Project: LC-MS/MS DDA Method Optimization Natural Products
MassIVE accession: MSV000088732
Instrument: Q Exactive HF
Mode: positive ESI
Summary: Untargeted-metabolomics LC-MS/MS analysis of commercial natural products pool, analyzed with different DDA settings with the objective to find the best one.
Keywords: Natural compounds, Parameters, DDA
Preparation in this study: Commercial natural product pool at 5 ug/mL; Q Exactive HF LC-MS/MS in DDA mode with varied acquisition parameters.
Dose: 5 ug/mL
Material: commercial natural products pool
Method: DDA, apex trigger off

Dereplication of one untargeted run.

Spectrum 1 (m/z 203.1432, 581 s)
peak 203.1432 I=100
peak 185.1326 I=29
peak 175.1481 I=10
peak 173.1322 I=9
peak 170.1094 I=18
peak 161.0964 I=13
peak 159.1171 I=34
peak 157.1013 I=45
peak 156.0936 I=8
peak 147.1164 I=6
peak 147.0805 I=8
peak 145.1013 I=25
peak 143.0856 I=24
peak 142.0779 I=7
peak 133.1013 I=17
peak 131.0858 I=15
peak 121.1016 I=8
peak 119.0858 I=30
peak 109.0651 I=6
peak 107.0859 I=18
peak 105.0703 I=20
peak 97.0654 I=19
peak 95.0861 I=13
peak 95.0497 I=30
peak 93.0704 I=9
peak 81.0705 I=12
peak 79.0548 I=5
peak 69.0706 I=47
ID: Ion formula C14H19O+; adduct and structure open.
Peaks: 203.1432: C14H19O+ precursor | 185.1326: C14H17+ (loss of H2O) | 175.1481: C13H19+ (loss of CO) | 173.1322: C13H17+ (loss of CH2O) | 170.1094: C13H14+• | 161.0964: C11H13O+ (loss of C3H6) | 159.1171: C12H15+ (loss of C2H4O) | 157.1013: C12H13+ (loss of C2H6O) | 156.0936: C12H12+• | 147.1164: C11H15+ (loss of C3H4O) | 147.0805: C10H11O+ (loss of C4H8) | 145.1013: C11H13+ (loss of C3H6O) | 143.0856: C11H11+ (loss of C3H8O) | 142.0779: C11H10+• | 133.1013: C10H13+ (loss of C4H6O) | 131.0858: C10H11+ (loss of C4H8O) | 121.1016: C9H13+ (loss of C5H6O) | 119.0858: C9H11+ (loss of C5H8O) | 109.0651: C7H9O+ (loss of C7H10) | 107.0859: C8H11+ (loss of C6H8O) | 105.0703: C8H9+ (loss of C6H10O) | 97.0654: C6H9O+ (loss of C8H10) | 95.0861: C7H11+ (loss of C7H8O) | 95.0497: C6H7O+ (loss of C8H12) | 93.0704: C7H9+ (loss of C7H10O) | 81.0705: C6H9+ (loss of C8H10O) | 79.0548: C6H7+ (loss of C8H12O) | 69.0706: C5H9+ (loss of C9H10O)

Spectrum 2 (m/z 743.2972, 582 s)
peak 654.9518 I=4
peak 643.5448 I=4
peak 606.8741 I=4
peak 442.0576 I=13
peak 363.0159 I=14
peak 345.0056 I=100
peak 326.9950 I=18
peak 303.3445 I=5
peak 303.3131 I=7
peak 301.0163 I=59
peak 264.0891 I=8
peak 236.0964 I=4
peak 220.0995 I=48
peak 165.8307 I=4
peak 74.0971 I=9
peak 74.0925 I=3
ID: No confident match or formula.

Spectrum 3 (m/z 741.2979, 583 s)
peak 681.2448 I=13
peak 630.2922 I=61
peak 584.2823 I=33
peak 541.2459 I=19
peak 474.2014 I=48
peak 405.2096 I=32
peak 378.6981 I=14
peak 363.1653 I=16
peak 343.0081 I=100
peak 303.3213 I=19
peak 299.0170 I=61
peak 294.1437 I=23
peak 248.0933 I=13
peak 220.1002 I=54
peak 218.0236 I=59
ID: Unknown.

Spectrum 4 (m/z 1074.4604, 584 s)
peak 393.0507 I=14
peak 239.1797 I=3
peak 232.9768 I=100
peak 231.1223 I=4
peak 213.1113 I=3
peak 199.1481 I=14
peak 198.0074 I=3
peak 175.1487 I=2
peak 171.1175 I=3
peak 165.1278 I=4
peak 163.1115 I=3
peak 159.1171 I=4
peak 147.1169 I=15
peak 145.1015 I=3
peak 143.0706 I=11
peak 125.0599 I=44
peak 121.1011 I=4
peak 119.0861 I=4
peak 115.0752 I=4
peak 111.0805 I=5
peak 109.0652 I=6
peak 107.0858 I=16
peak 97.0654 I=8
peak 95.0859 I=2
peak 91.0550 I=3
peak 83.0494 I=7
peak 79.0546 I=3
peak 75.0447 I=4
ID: Fidaxomicin, C52H74Cl2O18, [M+NH4]+, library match (level 2). SMILES CCc1c(Cl)c(O)c(Cl)c(O)c1C(=O)OC1C(C)OC(OCC2=CC=CCC(O)C(C)=CC(CC)C(OC3OC(C)(C)C(OC(=O)C(C)C)C(O)C3O)C(C)=CC(C)=CCC(C(C)O)OC2=O)C(OC)C1O Regioisomers cannot be ruled out by MS2. Compound class: Macrolides and analogues.
Peaks: 239.1797: C18H23+ | 232.9768: C9H7Cl2O3+ | 231.1223: C11H19O5+ | 199.1481: C15H19+ | 175.1487: C13H19+ | 171.1175: C13H15+ | 165.1278: C11H17O+ | 163.1115: C11H15O+ | 159.1171: C12H15+ | 147.1169: C11H15+ | 145.1015: C11H13+ | 143.0706: C7H11O3+ | 125.0599: C7H9O2+ | 121.1011: C9H13+ | 119.0861: C9H11+ | 115.0752: C6H11O2+ | 111.0805: C7H11O+ | 109.0652: C7H9O+ | 107.0858: C8H11+ | 97.0654: C6H9O+ | 95.0859: C7H11+ | 91.0550: C7H7+ | 83.0494: C5H7O+ | 79.0546: C6H7+ | 75.0447: C3H7O2+

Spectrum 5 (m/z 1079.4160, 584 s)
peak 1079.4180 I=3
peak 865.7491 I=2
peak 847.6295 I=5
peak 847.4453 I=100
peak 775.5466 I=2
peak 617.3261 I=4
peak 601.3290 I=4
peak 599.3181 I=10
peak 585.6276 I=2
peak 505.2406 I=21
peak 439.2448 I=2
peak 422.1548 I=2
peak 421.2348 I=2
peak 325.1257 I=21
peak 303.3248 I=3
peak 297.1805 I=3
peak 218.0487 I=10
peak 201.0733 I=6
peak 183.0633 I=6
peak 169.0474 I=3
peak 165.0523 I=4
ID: C52H74Cl2O18, [M+Na]+: Fidaxomicin or an isomer (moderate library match). CCc1c(Cl)c(O)c(Cl)c(O)c1C(=O)OC1C(C)OC(OCC2=CC=CCC(O)C(C)=CC(CC)C(OC3OC(C)(C)C(OC(=O)C(C)C)C(O)C3O)C(C)=CC(C)=CCC(C(C)O)OC2=O)C(OC)C1O.
Peaks: 1079.4180: C52H74Cl2NaO18+ precursor | 617.3261: C35H50ClO7+ | 325.1257: C14H22NaO7+ | 201.0733: C7H14NaO5+ | 183.0633: C7H12NaO4+ | 169.0474: C6H10NaO4+ | 165.0523: C7H10NaO3+

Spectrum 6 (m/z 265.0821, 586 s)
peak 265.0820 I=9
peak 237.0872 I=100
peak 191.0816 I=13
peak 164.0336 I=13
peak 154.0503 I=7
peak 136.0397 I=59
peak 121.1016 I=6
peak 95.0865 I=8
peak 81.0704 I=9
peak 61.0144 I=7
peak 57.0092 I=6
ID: Ion formula C12H13N2O5+; adduct and structure open.
Candidates, with the chance of each: CC1OC(=O)C1NC(=O)c1cccc(NC=O)c1O as [M+H]+ (in silico) 0.07 | Streptomyceamide B, CC1OC(=O)c2cccc(NC=O)c2OC(=O)C1N as [M+H]+ 0.07 | N-(3-formamido-2-hydroxybenzoyl)-l-threonine, CC(O)C(NC(=O)c1cccc(NC=O)c1O)C(=O)O as [M+H-H2O]+ 0.06 | CC1OC(c2cccc(NC=O)c2O)=NC1C(=O)O as [M+H]+ (in silico) 0.06 | none of these 0.74
Peaks: 265.0820: C12H13N2O5+ precursor | 237.0872: C11H13N2O4+ (loss of CO) | 191.0816: C10H11N2O2+ (loss of C2H2O3) | 164.0336: C8H6NO3+ (loss of C4H7NO2) | 154.0503: C7H8NO3+ (loss of C5H5NO2) | 136.0397: C7H6NO2+ (loss of C5H7NO3) | 121.1016: C9H13+ (loss of C3N2O5) | 81.0704: C6H9+ (loss of C6H4N2O5)

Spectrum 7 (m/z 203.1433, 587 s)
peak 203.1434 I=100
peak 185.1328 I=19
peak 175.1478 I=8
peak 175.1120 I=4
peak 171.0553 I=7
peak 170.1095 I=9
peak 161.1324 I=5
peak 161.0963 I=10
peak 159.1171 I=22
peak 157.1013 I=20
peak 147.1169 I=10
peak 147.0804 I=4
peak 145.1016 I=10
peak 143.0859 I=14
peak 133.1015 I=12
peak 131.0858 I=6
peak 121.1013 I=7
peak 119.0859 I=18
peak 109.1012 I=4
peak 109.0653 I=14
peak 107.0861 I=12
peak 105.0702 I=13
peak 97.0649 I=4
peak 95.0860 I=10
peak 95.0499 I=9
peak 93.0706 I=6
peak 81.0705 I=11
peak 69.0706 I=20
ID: Ion formula C14H19O+; adduct and structure open.
Peaks: 203.1434: C14H19O+ precursor | 185.1328: C14H17+ (loss of H2O) | 175.1478: C13H19+ (loss of CO) | 175.1120: C12H15O+ (loss of C2H4) | 170.1095: C13H14+• | 161.1324: C12H17+ (loss of C2H2O) | 161.0963: C11H13O+ (loss of C3H6) | 159.1171: C12H15+ (loss of C2H4O) | 157.1013: C12H13+ (loss of C2H6O) | 147.1169: C11H15+ (loss of C3H4O) | 147.0804: C10H11O+ (loss of C4H8) | 145.1016: C11H13+ (loss of C3H6O) | 143.0859: C11H11+ (loss of C3H8O) | 133.1015: C10H13+ (loss of C4H6O) | 131.0858: C10H11+ (loss of C4H8O) | 121.1013: C9H13+ (loss of C5H6O) | 119.0859: C9H11+ (loss of C5H8O) | 109.1012: C8H13+ (loss of C6H6O) | 109.0653: C7H9O+ (loss of C7H10) | 107.0861: C8H11+ (loss of C6H8O) | 105.0702: C8H9+ (loss of C6H10O) | 97.0649: C6H9O+ (loss of C8H10) | 95.0860: C7H11+ (loss of C7H8O) | 95.0499: C6H7O+ (loss of C8H12) | 93.0706: C7H9+ (loss of C7H10O) | 81.0705: C6H9+ (loss of C8H10O) | 69.0706: C5H9+ (loss of C9H10O)

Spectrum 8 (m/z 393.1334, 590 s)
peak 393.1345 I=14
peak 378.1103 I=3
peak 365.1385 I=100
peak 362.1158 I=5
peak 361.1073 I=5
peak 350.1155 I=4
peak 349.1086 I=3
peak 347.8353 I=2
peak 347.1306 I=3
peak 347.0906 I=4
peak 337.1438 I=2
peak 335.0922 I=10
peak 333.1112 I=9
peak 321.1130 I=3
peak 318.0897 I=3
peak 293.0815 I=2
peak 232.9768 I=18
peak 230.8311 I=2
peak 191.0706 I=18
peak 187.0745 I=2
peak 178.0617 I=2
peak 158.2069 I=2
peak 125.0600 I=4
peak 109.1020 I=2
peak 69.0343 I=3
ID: Ion formula C23H21O6+; adduct and structure open.
Peaks: 393.1345: C23H21O6+ precursor | 365.1385: C22H21O5+ (loss of CO) | 361.1073: C22H17O5+ (loss of CH4O) | 335.0922: C20H15O5+ (loss of C3H6O) | 191.0706: C11H11O3+

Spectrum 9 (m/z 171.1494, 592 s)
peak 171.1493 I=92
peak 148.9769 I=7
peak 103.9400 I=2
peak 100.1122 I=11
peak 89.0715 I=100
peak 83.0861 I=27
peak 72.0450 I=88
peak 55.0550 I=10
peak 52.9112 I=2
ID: C9H19N2O+; most likely C9H18N2O as [M+H]+. No structure assigned.
Candidates for C9H18N2O [M+H]+, with the chance of each: 3-Cyclohexyl-1,1-dimethylurea, CN(C)C(=O)NC1CCCCC1 0.15 | none of these 0.85
Peaks: 171.1493: C9H19N2O+ precursor | 100.1122: C6H14N+ (loss of C3H5NO) | 89.0715: C3H9N2O+ (loss of C6H10) | 83.0861: C6H11+ (loss of C3H8N2O) | 72.0450: C3H6NO+ (loss of C6H13N) | 55.0550: C4H7+ (loss of C5H12N2O)

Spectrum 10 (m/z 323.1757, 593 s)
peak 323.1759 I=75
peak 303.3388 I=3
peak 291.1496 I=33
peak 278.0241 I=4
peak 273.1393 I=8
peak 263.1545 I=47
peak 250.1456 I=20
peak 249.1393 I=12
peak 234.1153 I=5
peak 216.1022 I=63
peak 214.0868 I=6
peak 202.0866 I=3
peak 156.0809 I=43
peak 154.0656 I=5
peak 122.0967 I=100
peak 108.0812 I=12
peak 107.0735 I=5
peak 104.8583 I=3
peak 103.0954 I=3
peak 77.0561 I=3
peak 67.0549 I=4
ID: Ion formula C20H23N2O2+; adduct and structure open.
Peaks: 323.1759: C20H23N2O2+ precursor | 291.1496: C19H19N2O+ (loss of CH4O) | 273.1393: C19H17N2+ (loss of CH6O2) | 263.1545: C18H19N2+ (loss of C2H4O2) | 249.1393: C17H17N2+ (loss of C3H6O2) | 216.1022: C13H14NO2+ (loss of C7H9N) | 214.0868: C13H12NO2+ (loss of C7H11N) | 156.0809: C11H10N+ (loss of C9H13NO2) | 154.0656: C11H8N+ (loss of C9H15NO2) | 122.0967: C8H12N+ | 108.0812: C7H10N+ | 67.0549: C5H7+

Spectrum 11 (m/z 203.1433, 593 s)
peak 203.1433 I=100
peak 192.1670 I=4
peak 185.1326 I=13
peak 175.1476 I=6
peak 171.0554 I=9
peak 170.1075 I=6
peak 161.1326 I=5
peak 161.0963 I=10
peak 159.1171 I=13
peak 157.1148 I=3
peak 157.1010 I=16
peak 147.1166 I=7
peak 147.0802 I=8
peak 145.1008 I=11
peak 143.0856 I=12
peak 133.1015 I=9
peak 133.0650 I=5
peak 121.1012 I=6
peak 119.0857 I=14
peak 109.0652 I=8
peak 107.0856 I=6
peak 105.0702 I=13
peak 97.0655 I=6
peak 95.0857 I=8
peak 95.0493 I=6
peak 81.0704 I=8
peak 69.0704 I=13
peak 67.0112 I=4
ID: Ion formula C14H19O+; adduct and structure open.
Peaks: 203.1433: C14H19O+ precursor | 185.1326: C14H17+ (loss of H2O) | 175.1476: C13H19+ (loss of CO) | 161.1326: C12H17+ (loss of C2H2O) | 161.0963: C11H13O+ (loss of C3H6) | 159.1171: C12H15+ (loss of C2H4O) | 157.1010: C12H13+ (loss of C2H6O) | 147.1166: C11H15+ (loss of C3H4O) | 147.0802: C10H11O+ (loss of C4H8) | 145.1008: C11H13+ (loss of C3H6O) | 143.0856: C11H11+ (loss of C3H8O) | 133.1015: C10H13+ (loss of C4H6O) | 133.0650: C9H9O+ (loss of C5H10) | 121.1012: C9H13+ (loss of C5H6O) | 119.0857: C9H11+ (loss of C5H8O) | 109.0652: C7H9O+ (loss of C7H10) | 107.0856: C8H11+ (loss of C6H8O) | 105.0702: C8H9+ (loss of C6H10O) | 97.0655: C6H9O+ (loss of C8H10) | 95.0857: C7H11+ (loss of C7H8O) | 95.0493: C6H7O+ (loss of C8H12) | 81.0704: C6H9+ (loss of C8H10O) | 69.0704: C5H9+ (loss of C9H10O)

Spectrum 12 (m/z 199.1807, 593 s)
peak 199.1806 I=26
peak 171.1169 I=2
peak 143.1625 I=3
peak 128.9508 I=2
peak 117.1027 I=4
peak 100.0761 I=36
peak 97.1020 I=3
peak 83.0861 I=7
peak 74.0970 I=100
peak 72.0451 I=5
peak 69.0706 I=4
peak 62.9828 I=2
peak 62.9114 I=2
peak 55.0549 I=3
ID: C11H23N2O+; most likely C11H22N2O as [M+H]+. No structure assigned. Class: Organic carbonic acids and derivatives.
Candidates for C11H22N2O [M+H]+, with the chance of each: 3-cyclohexyl-1,1-diethylurea, CCN(CC)C(=O)NC1CCCCC1 0.20 | none of these 0.80
Peaks: 199.1806: C11H23N2O+ precursor | 100.0761: C5H10NO+ (loss of C6H13N) | 83.0861: C6H11+ (loss of C5H12N2O) | 74.0970: C4H12N+ (loss of C7H11NO) | 72.0451: C3H6NO+ (loss of C8H17N)
